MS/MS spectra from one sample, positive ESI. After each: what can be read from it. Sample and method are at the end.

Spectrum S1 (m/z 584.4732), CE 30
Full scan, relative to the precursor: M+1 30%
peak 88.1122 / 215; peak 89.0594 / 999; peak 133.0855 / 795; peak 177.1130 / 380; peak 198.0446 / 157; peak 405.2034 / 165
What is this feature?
Ion formula C30H66NO9+; adduct and structure open. Eluted at 18.5 min.
Peaks: 133.0855 = C6H13O3+; 89.0594 = C4H9O2+

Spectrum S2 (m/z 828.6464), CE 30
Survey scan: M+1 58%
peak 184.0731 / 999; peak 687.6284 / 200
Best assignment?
Ion formula C47H91NO8P+; adduct and structure open. Eluted at 18.4 min.
Peaks: 687.6284 = C45H83O4+ (loss of C2H8NO4P); 184.0731 = C5H15NO4P+

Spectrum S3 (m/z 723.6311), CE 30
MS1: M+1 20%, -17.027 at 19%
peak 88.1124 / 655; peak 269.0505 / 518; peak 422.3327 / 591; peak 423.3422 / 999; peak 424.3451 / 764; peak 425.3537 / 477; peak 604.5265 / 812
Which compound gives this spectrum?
No confident match or formula. Eluted at 18.4 min.

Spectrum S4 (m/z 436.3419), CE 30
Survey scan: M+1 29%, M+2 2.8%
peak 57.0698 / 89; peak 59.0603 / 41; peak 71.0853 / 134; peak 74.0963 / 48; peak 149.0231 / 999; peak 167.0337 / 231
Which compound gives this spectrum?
Likely formula C26H42O4 ([M+NH4]+, ion C26H46NO4+). Eluted at 18.4 min.
Peaks: 167.0337 = C8H7O4+; 149.0231 = C8H5O3+; 71.0853 = C5H11+; 57.0698 = C4H9+

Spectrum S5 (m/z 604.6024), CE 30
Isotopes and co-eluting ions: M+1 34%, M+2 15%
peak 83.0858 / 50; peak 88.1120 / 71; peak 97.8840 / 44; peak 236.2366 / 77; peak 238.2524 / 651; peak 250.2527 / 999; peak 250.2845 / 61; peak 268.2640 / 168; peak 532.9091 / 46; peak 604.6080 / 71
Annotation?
Ion formula C40H78NO2+; adduct and structure open. Eluted at 18.4 min.
Peaks: 604.6080 = C40H78NO2+ (precursor); 250.2527 = C17H32N+; 238.2524 = C16H32N+; 236.2366 = C16H30N+; 88.1120 = C5H14N+; 83.0858 = C6H11+

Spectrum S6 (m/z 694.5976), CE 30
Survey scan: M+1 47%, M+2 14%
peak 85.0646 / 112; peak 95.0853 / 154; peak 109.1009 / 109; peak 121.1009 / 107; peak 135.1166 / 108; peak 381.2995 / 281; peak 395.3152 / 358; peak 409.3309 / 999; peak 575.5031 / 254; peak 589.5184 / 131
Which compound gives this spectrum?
Likely formula C42H76O6 ([M+NH4]+, ion C42H80NO6+). Eluted at 18.5 min.
Peaks: 589.5184 = C38H69O4+ (loss of C4H11NO2); 575.5031 = C37H67O4+ (loss of C5H13NO2); 409.3309 = C25H45O4+; 395.3152 = C24H43O4+; 381.2995 = C23H41O4+; 135.1166 = C10H15+; 121.1009 = C9H13+; 109.1009 = C8H13+; 95.0853 = C7H11+; 85.0646 = C5H9O+

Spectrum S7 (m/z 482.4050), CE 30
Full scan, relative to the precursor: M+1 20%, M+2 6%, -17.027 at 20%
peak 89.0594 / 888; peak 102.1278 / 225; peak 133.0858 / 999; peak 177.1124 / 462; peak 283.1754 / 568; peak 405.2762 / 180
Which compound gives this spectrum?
Ion formula C25H56NO7+; adduct and structure open. Eluted at 18.5 min.
Peaks: 283.1754 = C12H27O7+ (loss of C13H29N)

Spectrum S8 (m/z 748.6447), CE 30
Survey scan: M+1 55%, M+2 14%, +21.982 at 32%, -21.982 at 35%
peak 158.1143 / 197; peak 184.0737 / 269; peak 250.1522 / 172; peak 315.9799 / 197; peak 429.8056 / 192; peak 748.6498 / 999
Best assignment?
Not annotated. Eluted at 18.5 min.

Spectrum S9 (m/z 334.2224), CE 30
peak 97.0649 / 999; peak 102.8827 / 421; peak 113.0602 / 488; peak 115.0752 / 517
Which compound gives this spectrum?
Ion formula C16H32NO6+; adduct and structure open. Eluted at 18.5 min.
Peaks: 115.0752 = C6H11O2+; 113.0602 = C6H9O2+; 97.0649 = C6H9O+

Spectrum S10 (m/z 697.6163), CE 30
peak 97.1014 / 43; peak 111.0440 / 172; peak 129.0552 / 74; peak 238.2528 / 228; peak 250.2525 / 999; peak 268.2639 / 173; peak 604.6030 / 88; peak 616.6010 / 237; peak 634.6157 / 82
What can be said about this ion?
Unknown. Eluted at 18.3 min.

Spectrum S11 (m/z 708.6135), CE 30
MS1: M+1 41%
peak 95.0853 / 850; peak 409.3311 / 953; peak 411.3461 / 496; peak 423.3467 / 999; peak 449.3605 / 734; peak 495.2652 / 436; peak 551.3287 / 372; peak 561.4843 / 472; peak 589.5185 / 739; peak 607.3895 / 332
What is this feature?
Ion formula C43H82NO6+; adduct and structure open. Eluted at 18.5 min.
Peaks: 589.5185 = C38H69O4+ (loss of C5H13NO2); 449.3605 = C28H49O4+; 423.3467 = C26H47O4+; 411.3461 = C25H47O4+; 409.3311 = C25H45O4+; 95.0853 = C7H11+

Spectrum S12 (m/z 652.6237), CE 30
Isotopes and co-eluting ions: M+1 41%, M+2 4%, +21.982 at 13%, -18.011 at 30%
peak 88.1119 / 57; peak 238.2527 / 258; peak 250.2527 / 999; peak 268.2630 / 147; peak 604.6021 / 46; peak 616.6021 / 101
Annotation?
Likely formula C41H81NO4 ([M+H]+, ion C41H82NO4+). Likely class: Sphingolipids. Eluted at 18.4 min.
Peaks: 616.6021 = C41H78NO2+ (loss of 2 H2O); 604.6021 = C40H78NO2+ (loss of CH4O2); 268.2630 = C17H34NO+; 250.2527 = C17H32N+; 238.2527 = C16H32N+; 88.1119 = C5H14N+

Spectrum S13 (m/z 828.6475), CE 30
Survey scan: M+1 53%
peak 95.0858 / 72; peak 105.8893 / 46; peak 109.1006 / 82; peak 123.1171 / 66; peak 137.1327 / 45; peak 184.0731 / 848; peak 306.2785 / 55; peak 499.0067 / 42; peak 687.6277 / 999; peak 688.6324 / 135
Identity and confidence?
Ion formula C47H91NO8P+; adduct and structure open. Eluted at 18.5 min.
Peaks: 687.6277 = C45H83O4+ (loss of C2H8NO4P); 306.2785 = C20H36NO+; 184.0731 = C5H15NO4P+; 137.1327 = C10H17+; 123.1171 = C9H15+; 109.1006 = C8H13+; 95.0858 = C7H11+

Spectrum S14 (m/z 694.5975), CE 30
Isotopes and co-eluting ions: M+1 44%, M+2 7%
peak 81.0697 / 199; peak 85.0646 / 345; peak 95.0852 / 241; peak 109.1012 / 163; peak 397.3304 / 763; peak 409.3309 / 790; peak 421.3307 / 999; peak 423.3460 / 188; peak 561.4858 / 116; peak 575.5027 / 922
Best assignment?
triacylglycerol; TG 39:2; C42H76O6; [M+NH4]+. Eluted at 18.4 min.
Peaks: 575.5027 = C37H67O4+ (loss of C5H13NO2); 561.4858 = C36H65O4+ (loss of C6H15NO2); 423.3460 = C26H47O4+; 421.3307 = C26H45O4+; 409.3309 = C25H45O4+; 397.3304 = C24H45O4+; 109.1012 = C8H13+; 95.0852 = C7H11+; 85.0646 = C5H9O+; 81.0697 = C6H9+

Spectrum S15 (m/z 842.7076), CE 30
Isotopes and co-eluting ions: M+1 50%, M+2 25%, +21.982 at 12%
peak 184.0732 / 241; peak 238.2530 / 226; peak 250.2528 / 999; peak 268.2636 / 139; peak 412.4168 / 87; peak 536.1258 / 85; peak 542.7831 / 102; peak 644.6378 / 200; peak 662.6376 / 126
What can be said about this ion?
Lipid HexCer 43:1;O3 (C49H95NO9, [M+H]+); chains and positions are not fixed. Eluted at 18.5 min.
Peaks: 268.2636 = C17H34NO+; 250.2528 = C17H32N+; 238.2530 = C16H32N+; 184.0732 = C9H12O4+•

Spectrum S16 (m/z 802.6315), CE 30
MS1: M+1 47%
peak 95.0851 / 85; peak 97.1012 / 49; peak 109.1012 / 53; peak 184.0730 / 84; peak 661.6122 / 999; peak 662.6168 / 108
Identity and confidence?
Ion formula C45H89NO8P+; adduct and structure open. Likely class: Glycerophospholipids. Eluted at 18.4 min.
Peaks: 661.6122 = C43H81O4+ (loss of C2H8NO4P); 184.0730 = C5H15NO4P+; 109.1012 = C8H13+; 97.1012 = C7H13+; 95.0851 = C7H11+

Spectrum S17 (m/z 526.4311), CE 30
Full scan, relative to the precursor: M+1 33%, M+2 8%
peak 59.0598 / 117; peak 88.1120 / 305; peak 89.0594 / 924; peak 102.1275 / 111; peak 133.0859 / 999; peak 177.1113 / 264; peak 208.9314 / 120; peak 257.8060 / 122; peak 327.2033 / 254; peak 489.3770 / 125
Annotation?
Ion formula C27H60NO8+; adduct and structure open. Eluted at 18.4 min.

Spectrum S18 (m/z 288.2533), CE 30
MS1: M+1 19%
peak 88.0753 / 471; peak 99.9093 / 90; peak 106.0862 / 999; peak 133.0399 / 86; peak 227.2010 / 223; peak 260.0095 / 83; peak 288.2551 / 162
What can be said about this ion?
[M+H]+ of C16H33NO3: Lauryl diethanolamide, CCCCCCCCCCCC(=O)N(CCO)CCO, or an isomer much like it. Eluted at 18.5 min.
Possible structures for C16H33NO3 [M+H]+ (probability): 16% Lauryl diethanolamide, CCCCCCCCCCCC(=O)N(CCO)CCO; 84% other
Peaks: 288.2551 = C16H34NO3+ (precursor); 227.2010 = C14H27O2+ (loss of C2H7NO); 106.0862 = C4H12NO2+ (loss of C12H22O); 88.0753 = C4H10NO+

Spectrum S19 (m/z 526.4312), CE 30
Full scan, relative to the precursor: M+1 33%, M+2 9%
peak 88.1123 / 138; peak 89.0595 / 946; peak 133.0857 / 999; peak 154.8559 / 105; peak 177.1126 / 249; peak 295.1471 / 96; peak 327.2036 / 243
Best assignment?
Likely formula C27H56O8 ([M+NH4]+, ion C27H60NO8+). Eluted at 18.5 min.
Possible structures for C27H56O8 [M+NH4]+ (probability): 19% CCCCCCCCCCCCCOCCOCCOCCOCCOCCOCCOCCO; 10% CCCCCCCCCCCC(C)OCCOCCOCCOCCOCCOCCOCCO (in silico); 71% other

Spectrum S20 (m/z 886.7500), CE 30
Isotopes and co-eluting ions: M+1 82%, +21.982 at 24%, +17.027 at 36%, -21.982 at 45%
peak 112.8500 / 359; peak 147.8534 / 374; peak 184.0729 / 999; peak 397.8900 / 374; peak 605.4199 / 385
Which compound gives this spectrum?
No annotation. Eluted at 18.5 min.

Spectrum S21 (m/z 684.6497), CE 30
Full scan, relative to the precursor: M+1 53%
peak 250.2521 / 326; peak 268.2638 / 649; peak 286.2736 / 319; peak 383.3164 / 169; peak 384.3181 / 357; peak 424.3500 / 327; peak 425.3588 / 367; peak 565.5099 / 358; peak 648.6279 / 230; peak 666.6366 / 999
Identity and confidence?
Lipid Cer 42:0;O4 (C42H85NO5, [M+H]+); chains and positions are not fixed. Eluted at 18.5 min.
Peaks: 666.6366 = C42H84NO4+ (loss of H2O); 648.6279 = C42H82NO3+ (loss of 2 H2O); 286.2736 = C17H36NO2+; 268.2638 = C17H34NO+; 250.2521 = C17H32N+

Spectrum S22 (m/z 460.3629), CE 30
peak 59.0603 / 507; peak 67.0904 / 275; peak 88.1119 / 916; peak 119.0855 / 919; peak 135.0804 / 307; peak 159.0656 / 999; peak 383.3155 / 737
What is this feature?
Ion formula C25H50NO6+; adduct and structure open. Eluted at 18.3 min.
Peaks: 383.3155 = C23H43O4+ (loss of C2H7NO2); 159.0656 = C7H11O4+; 135.0804 = C9H11O+; 119.0855 = C9H11+

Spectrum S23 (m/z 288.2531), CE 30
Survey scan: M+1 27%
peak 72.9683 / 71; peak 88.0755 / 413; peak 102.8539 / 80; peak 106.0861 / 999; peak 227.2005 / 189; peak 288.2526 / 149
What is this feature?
[M+H]+ of C16H33NO3: Lauryl diethanolamide, CCCCCCCCCCCC(=O)N(CCO)CCO, or an isomer much like it. Eluted at 18.4 min.
Possible structures for C16H33NO3 [M+H]+ (probability): 16% Lauryl diethanolamide, CCCCCCCCCCCC(=O)N(CCO)CCO; 84% other
Peaks: 288.2526 = C16H34NO3+ (precursor); 227.2005 = C14H27O2+ (loss of C2H7NO); 106.0861 = C4H12NO2+ (loss of C12H22O); 88.0755 = C4H10NO+

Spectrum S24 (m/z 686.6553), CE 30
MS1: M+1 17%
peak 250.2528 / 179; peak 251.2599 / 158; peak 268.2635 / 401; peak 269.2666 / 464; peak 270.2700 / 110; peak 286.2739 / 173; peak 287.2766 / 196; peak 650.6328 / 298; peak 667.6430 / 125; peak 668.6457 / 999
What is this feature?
No confident match or formula. Eluted at 18.4 min.

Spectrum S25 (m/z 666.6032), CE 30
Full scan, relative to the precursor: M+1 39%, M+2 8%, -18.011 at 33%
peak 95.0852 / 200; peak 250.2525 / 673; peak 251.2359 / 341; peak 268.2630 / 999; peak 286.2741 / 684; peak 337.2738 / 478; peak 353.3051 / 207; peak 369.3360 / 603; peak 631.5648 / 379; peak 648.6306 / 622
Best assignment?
Ion formula C41H80NO5+; adduct and structure open. Eluted at 18.4 min.
Peaks: 631.5648 = C41H75O4+ (loss of H2O + NH3); 369.3360 = C23H45O3+; 353.3051 = C22H41O3+; 337.2738 = C21H37O3+; 286.2741 = C17H36NO2+; 268.2630 = C17H34NO+; 251.2359 = C17H31O+; 250.2525 = C17H32N+; 95.0852 = C7H11+

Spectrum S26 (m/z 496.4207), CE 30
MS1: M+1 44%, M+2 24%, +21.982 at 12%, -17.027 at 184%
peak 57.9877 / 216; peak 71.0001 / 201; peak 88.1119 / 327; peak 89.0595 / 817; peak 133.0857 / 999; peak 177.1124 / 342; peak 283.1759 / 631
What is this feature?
Ion formula C26H58NO7+; adduct and structure open. Eluted at 18.5 min.

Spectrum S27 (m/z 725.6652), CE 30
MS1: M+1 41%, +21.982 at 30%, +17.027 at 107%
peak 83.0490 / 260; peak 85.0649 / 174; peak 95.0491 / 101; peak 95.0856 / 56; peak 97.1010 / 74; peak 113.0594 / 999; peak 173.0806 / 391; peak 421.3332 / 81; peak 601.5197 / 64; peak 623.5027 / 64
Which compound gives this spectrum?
C45H89O6+ fits the precursor and fragments; [M+H]+ of C45H88O6. Structure not assigned. Eluted at 18.4 min.
Peaks: 173.0806 = C8H13O4+; 113.0594 = C6H9O2+; 97.1010 = C7H13+; 95.0856 = C7H11+; 95.0491 = C6H7O+; 85.0649 = C5H9O+; 83.0490 = C5H7O+

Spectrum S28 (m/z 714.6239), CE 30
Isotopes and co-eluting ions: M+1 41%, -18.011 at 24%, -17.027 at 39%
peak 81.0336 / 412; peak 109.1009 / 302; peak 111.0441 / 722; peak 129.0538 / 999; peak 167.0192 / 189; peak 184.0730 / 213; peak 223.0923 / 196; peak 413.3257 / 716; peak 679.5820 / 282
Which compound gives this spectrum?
Likely formula C42H80O7 ([M+NH4]+, ion C42H84NO7+). Eluted at 18.4 min.
Possible structures for C42H80O7 [M+NH4]+ (probability): 14% CCCCCCCCCCCCCCCCCC(=O)OC(CO)C1OCC(O)C1OC(=O)CCCCCCCCCCCCCCCCC; 8% CC(C)CCCCCCCCCCCCCCC(=O)OCC(OC(=O)CCCCCCCCCCCCCCC(C)C)C1OCC(O)C1O; 8% CCCCCCCCCCCCCCCCCC(=O)OCC(OC(=O)CCCCCCCCCCCCCCCCC)C1OCC(O)C1O; 6% CCCCCCCCCCCCCCCCCC(=O)OCC1OCC(O)C(OC(=O)CCCCCCCCCCCCCCCCC)C1O; 5% CCCCCCCCCCCCCCCCCC(=O)OC1CC(CO)OC1(CO)OC(=O)CCCCCCCCCCCCCCCCC; 59% other
Peaks: 413.3257 = C24H45O5+; 184.0730 = C9H12O4+•; 167.0192 = C4H7O7+; 129.0538 = C6H9O3+; 111.0441 = C6H7O2+; 109.1009 = C8H13+; 81.0336 = C5H5O+

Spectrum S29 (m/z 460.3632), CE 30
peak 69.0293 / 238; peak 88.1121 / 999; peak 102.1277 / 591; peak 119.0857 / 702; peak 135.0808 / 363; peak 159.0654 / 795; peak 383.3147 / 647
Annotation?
Ion formula C25H50NO6+; adduct and structure open. Eluted at 18.5 min.
Peaks: 383.3147 = C23H43O4+ (loss of C2H7NO2); 159.0654 = C7H11O4+; 135.0808 = C9H11O+; 119.0857 = C9H11+

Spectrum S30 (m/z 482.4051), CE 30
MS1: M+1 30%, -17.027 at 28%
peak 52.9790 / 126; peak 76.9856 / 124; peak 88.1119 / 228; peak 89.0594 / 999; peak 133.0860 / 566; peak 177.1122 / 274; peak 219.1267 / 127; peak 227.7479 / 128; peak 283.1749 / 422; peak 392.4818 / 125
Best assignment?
Ion formula C25H56NO7+; adduct and structure open. Likely class: Organooxygen compounds. Eluted at 18.4 min.
Peaks: 283.1749 = C12H27O7+ (loss of C13H29N)

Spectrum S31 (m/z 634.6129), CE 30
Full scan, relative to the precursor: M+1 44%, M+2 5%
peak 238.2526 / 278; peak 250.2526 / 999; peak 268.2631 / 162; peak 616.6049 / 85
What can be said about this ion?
Ion formula C41H80NO3+; adduct and structure open. Eluted at 18.4 min.
Peaks: 268.2631 = C17H34NO+; 250.2526 = C17H32N+; 238.2526 = C16H32N+

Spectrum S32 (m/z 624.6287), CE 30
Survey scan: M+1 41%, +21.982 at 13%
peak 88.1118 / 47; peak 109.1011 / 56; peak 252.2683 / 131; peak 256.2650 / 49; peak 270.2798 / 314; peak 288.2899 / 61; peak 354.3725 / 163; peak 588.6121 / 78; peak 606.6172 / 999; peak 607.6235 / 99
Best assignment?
Likely formula C40H81NO3 ([M+H]+, ion C40H82NO3+). Eluted at 18.5 min.
Peaks: 606.6172 = C40H80NO2+ (loss of H2O); 354.3725 = C23H48NO+; 288.2899 = C17H38NO2+; 252.2683 = C17H34N+; 109.1011 = C8H13+; 88.1118 = C5H14N+

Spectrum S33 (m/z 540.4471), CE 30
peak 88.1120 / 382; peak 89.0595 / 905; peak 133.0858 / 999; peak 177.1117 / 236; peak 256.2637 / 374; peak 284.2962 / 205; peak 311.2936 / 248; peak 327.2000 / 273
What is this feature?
Ion formula C28H62NO8+; adduct and structure open. Likely class: Organooxygen compounds. Eluted at 18.5 min.
Peaks: 327.2000 = C14H31O8+; 256.2637 = C16H34NO+

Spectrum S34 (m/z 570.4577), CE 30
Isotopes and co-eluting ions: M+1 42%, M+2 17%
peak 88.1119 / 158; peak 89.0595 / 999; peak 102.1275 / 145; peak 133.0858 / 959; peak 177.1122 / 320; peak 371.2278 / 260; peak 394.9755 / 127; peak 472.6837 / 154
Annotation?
Likely formula C29H60O9 ([M+NH4]+, ion C29H64NO9+). Eluted at 18.4 min.
Possible structures for C29H60O9 [M+NH4]+ (probability): 26% CCCCCCCCCCCC(C)OCCOCCOCCOCCOCCOCCOCCOCCO; 14% CCCCCCCCCCCCCOCCOCCOCCOCCOCCOCCOCCOCCO; 4% CCCCCCCCCCC(CC)OCCOCCOCCOCCOCCOCCOCCOCCO (in silico); 3% CCCCCCC(CCCCCC)OCCOCCOCCOCCOCCOCCOCCOCCO (in silico); 53% other
Peaks: 371.2278 = C16H35O9+ (loss of C13H29N); 177.1122 = C8H17O4+; 133.0858 = C6H13O3+; 89.0595 = C4H9O2+

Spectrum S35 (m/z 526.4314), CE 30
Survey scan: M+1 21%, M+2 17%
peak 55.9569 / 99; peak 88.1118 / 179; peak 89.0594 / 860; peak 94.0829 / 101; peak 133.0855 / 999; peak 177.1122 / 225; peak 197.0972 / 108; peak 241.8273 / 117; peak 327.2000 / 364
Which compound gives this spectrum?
Likely formula C27H56O8 ([M+NH4]+, ion C27H60NO8+). Eluted at 18.3 min.
Possible structures for C27H56O8 [M+NH4]+ (probability): 19% CCCCCCCCCCCCCOCCOCCOCCOCCOCCOCCOCCO; 10% CCCCCCCCCCCC(C)OCCOCCOCCOCCOCCOCCOCCO (in silico); 71% other
Peaks: 327.2000 = C14H31O8+ (loss of C13H29N)

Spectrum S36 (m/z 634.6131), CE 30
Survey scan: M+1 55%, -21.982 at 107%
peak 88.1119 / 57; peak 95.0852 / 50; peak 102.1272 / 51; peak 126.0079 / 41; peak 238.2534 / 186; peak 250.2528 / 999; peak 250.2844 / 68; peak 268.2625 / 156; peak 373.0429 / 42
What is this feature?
Likely formula C41H79NO3 ([M+H]+, ion C41H80NO3+). Likely class: Sphingolipids. Eluted at 18.5 min.
Peaks: 268.2625 = C17H34NO+; 250.2528 = C17H32N+; 238.2534 = C16H32N+; 102.1272 = C6H16N+; 95.0852 = C7H11+; 88.1119 = C5H14N+

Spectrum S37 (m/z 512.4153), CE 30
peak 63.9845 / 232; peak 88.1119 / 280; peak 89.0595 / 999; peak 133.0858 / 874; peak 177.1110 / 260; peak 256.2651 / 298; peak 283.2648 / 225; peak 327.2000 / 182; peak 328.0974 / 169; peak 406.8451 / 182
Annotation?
Ion formula C26H58NO8+; adduct and structure open. Eluted at 18.4 min.
Peaks: 327.2000 = C14H31O8+ (loss of C12H27N); 177.1110 = C8H17O4+; 133.0858 = C6H13O3+; 89.0595 = C4H9O2+

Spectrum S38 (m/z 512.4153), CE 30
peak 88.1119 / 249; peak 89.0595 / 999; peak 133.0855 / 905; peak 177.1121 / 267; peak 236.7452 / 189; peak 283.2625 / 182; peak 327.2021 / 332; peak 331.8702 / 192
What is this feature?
Ion formula C26H58NO8+; adduct and structure open. Eluted at 18.5 min.
Peaks: 177.1121 = C8H17O4+; 133.0855 = C6H13O3+; 89.0595 = C4H9O2+

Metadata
Organism: Caenorhabditis elegans
Acquired on: Thermo Orbitrap ID-X Tribrid
Sample: method: positive mode lipidomics, C18; medium: NGM plates with OP50, 51 mM NaCl; genotype: wild type; time: day 1 adult; material: whole worms (day 1 adults); sample source: C.Elegans tissue
Study: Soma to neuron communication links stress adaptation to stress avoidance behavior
